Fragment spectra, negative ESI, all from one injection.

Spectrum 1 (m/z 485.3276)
**intense (> 30 %)** 99.0453 [C5H7O2-] / 423.3278 [C29H43O2- loss of CH2O3] / 485.3279 [C30H45O5- (precursor)]
**moderate (5–30 %)** 273.1863 [C18H25O2-] / 289.2177 [C19H29O2- loss of C11H16O3] / 467.3169 [C30H43O4- loss of H2O]
Annotation: Composition C30H45O5-; not identified further. Likely class: Prenol lipids. Confidence 1.00. Collision energy 27.5.

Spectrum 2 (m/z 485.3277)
**intense (> 30 %)** 485.3275 [C30H45O5- (precursor)]
**moderate (5–30 %)** 425.3059 [C28H41O3- loss of C2H4O2] / 441.3381 [C29H45O3- loss of CO2]
**faint (≤ 5 %)** 57.0345 [C3H5O-] / 99.0452 [C5H7O2-] / 311.2384 [C22H31O- loss of C8H14O4] / 329.2127 [C21H29O3- loss of C9H16O2] / 345.2440 [C22H33O3- loss of C8H12O2] / 367.2642 [C25H35O2- loss of C5H10O3] / 413.3086 / 427.2773 / 442.3412 / 455.3169 [C29H43O4- loss of CH2O] / 467.3171 [C30H43O4- loss of H2O]
Annotation: Composition C30H45O5-; not identified further. Confidence 1.00. Collision energy 27.5.

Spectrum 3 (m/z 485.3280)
**intense (> 30 %)** 87.0088 [C3H3O3-] / 441.3378 [C29H45O3- loss of CO2] / 485.3276 [C30H45O5- (precursor)]
**moderate (5–30 %)** 423.3257 / 467.3166 [C30H43O4- loss of H2O]
**faint (≤ 5 %)** 255.2346 / 442.3405
Annotation: Composition C30H45O5-; not identified further. Confidence 1.00. Collision energy 27.5.

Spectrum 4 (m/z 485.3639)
**intense (> 30 %)** 71.0503 [C4H7O-] / 485.3651 [C31H49O4- (precursor)]
**moderate (5–30 %)** 305.2119 [C19H29O3- loss of C12H20O] / 455.3533 [C30H47O3- loss of CH2O]
**faint (≤ 5 %)** 71.0139 [C3H3O2-] / 245.1906 [C17H25O-] / 261.2225 [C18H29O-]
Annotation: Likely formula C31H50O4 ([M-H]-, ion C31H49O4-). Confidence 0.97. Collision energy 27.5.

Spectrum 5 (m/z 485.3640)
**intense (> 30 %)** 485.3642 [C31H49O4- (precursor)]
**moderate (5–30 %)** 467.3535 [C31H47O3- loss of H2O]
**faint (≤ 5 %)** 70.9224 / 104.0681 / 248.7807 / 425.3436 [C29H45O2- loss of C2H4O2] / 441.3761 / 459.6557 / 468.3570
Annotation: Composition C31H49O4-; not identified further. Confidence 1.00. Collision energy 27.5.

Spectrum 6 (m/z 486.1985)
**intense (> 30 %)** 59.0138 [C2H3O2-] / 61.9883 / 71.0138 [C3H3O2-] / 89.0245 [C3H5O3-] / 101.0245 [C4H5O3-] / 113.0608 [C6H9O2-] / 131.0349 [C5H7O4-]
**moderate (5–30 %)** 85.0297 [C4H5O2-] / 113.0248 [C5H5O3-] / 119.0353 [C4H7O4-] / 149.0459 [C5H9O5-] / 179.0568 [C6H11O6-] / 265.1452 [C15H21O4-] / 311.1492
Annotation: Tentative composition C22H32NO11-. Confidence 0.86. Collision energy 27.5.

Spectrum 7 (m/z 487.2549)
**intense (> 30 %)** 59.0138 [C2H3O2-] / 71.0139 [C3H3O2-] / 89.0245 [C3H5O3-] / 115.0402 [C5H7O3-] / 307.1918 [C18H27O4- loss of C6H12O6] / 487.2548 [C24H39O10- (precursor)]
**moderate (5–30 %)** 69.0402 / 85.0295 [C4H5O2-] / 101.0244 [C4H5O3-] / 113.0247 [C5H5O3-] / 119.0352 [C4H7O4-] / 133.1028 [C10H13-] / 173.0820 [C8H13O4-] / 289.1808 [C18H25O3- loss of C6H14O7]
Annotation: Formula only (level 4): C24H40O10, [M-H]-. Collision energy 27.5.

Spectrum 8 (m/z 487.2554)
**intense (> 30 %)** 307.1917 [C18H27O4- loss of C6H12O6] / 487.2551 [C24H39O10- (precursor)]
**moderate (5–30 %)** 59.0138 [C2H3O2-] / 69.0111 / 71.0139 [C3H3O2-] / 85.0295 [C4H5O2-] / 89.0246 [C3H5O3-] / 101.0245 [C4H5O3-] / 131.0352 [C5H7O4-]
**faint (≤ 5 %)** 61.9883 / 72.9931 [C2HO3-] / 113.0245 [C5H5O3-] / 119.0350 [C4H7O4-] / 175.1494 [C13H19-]
Annotation: Likely formula C24H40O10 ([M-H]-, ion C24H39O10-). Confidence 0.80. Collision energy 27.5.

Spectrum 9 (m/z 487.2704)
**intense (> 30 %)** 443.2804 [C27H39O5- loss of CO2] / 487.2703 [C28H39O7- (precursor)]
**moderate (5–30 %)** 57.0346 [C3H5O-] / 87.0088 [C3H3O3-] / 95.0505 [C6H7O-] / 97.0660 [C6H9O-] / 299.2019 [C20H27O2- loss of C8H12O5] / 339.2332 [C23H31O2- loss of C5H8O5] / 444.2838
**faint (≤ 5 %)** 83.0503 [C5H7O-] / 99.0453 [C5H7O2-] / 125.0608 [C7H9O2-] / 257.1904
Annotation: Likely formula C28H40O7 ([M-H]-, ion C28H39O7-). Confidence 0.98. Collision energy 27.5.

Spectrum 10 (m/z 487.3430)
**intense (> 30 %)** 487.3440 [C30H47O5- (precursor)]
**moderate (5–30 %)** 469.3329 [C30H45O4- loss of H2O]
**faint (≤ 5 %)** 58.0059 / 59.0137 [C2H3O2-] / 71.0503 [C4H7O-] / 83.0506 [C5H7O-] / 250.0238 / 345.1712 [C20H25O5- loss of C10H22] / 427.3230 [C28H43O3- loss of C2H4O2] / 437.3068 [C29H41O3- loss of CH6O2] / 467.3183 / 470.3365
Annotation: Composition C30H47O5-; not identified further. Likely class: Prenol lipids. Confidence 1.00. Collision energy 27.5.

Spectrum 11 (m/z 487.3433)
**intense (> 30 %)** 71.0139 [C3H3O2-] / 487.3430 [C30H47O5- (precursor)]
**moderate (5–30 %)** 87.0088 [C3H3O3-]
**faint (≤ 5 %)** 69.0811 / 89.0244 [C3H5O3-] / 443.3521
Annotation: Composition C30H47O5-; not identified further. Confidence 1.00. Collision energy 27.5.

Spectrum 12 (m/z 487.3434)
**intense (> 30 %)** 487.3437 [C30H47O5- (precursor)]
**moderate (5–30 %)** 397.3504 / 441.3377 [C29H45O3- loss of CH2O2] / 443.3534 [C29H47O3- loss of CO2] / 469.3339 [C30H45O4- loss of H2O]
**faint (≤ 5 %)** 103.0032 [C3H3O4-] / 212.0531
Annotation: Composition C30H47O5-; not identified further. Confidence 1.00. Collision energy 27.5.

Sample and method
Study organism: Schisandra chinensis
Mass spectrometer: Q Exactive
Project: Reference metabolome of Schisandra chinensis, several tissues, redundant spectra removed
